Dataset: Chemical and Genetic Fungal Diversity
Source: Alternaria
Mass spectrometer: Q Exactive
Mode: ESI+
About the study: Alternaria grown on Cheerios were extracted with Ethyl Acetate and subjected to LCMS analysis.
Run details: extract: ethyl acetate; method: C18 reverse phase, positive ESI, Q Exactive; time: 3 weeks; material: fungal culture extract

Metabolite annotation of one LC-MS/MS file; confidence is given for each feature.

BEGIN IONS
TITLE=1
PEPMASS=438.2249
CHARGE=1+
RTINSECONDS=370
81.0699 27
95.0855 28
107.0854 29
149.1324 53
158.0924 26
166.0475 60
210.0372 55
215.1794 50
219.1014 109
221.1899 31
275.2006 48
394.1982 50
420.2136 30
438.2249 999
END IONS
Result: Likely formula C24H33NO5 ([M+Na]+, ion C24H33NNaO5+). Confidence 0.94.
Peak formulas, by exact mass: 81.0699 = C6H9+ | 95.0855 = C7H11+ | 107.0854 = C8H11+ | 149.1324 = C11H17+ | 166.0475 = C6H9NNaO3+ | 210.0372 = C7H9NNaO5+ | 215.1794 = C16H23+ | 219.1014 = C13H15O3+ | 221.1899 = C15H25O+ | 275.2006 = C18H27O2+ | 394.1982 = C22H29NNaO4+ (C2H4O lost) | 420.2136 = C24H31NNaO4+ (H2O lost) | 438.2249 = C24H33NNaO5+ precursor

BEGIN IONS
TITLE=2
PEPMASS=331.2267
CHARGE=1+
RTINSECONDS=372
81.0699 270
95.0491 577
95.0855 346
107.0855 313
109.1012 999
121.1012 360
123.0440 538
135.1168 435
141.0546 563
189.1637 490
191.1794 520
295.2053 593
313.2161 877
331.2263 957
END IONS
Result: Ion formula C21H31O3+; adduct and structure open. Likely class: Prenol lipids. Confidence 1.00.
Peak formulas, by exact mass: 81.0699 = C6H9+ | 95.0491 = C6H7O+ | 95.0855 = C7H11+ | 107.0855 = C8H11+ | 109.1012 = C8H13+ | 121.1012 = C9H13+ | 123.0440 = C7H7O2+ | 135.1168 = C10H15+ | 141.0546 = C7H9O3+ | 189.1637 = C14H21+ | 191.1794 = C14H23+ | 295.2053 = C21H27O+ (2 H2O lost) | 313.2161 = C21H29O2+ (H2O lost) | 331.2263 = C21H31O3+ precursor

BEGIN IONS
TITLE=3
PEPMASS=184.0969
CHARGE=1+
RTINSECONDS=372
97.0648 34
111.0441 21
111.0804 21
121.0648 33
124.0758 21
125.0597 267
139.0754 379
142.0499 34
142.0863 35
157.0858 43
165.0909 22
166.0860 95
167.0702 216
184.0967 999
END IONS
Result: Ion formula C9H14NO3+; adduct and structure open. Confidence 1.00.
Peak formulas, by exact mass: 97.0648 = C6H9O+ (C3H5NO2 lost) | 111.0441 = C6H7O2+ (C3H7NO lost) | 111.0804 = C7H11O+ (C2H3NO2 lost) | 121.0648 = C8H9O+ (CH5NO2 lost) | 124.0758 = C7H10NO+ (C2H4O2 lost) | 125.0597 = C7H9O2+ (C2H5NO lost) | 139.0754 = C8H11O2+ (CH3NO lost) | 142.0499 = C6H8NO3+ (C3H6 lost) | 142.0863 = C7H12NO2+ (C2H2O lost) | 157.0858 = C8H13O3+ (HCN lost) | 166.0860 = C9H12NO2+ (H2O lost) | 167.0702 = C9H11O3+ (NH3 lost) | 184.0967 = C9H14NO3+ precursor
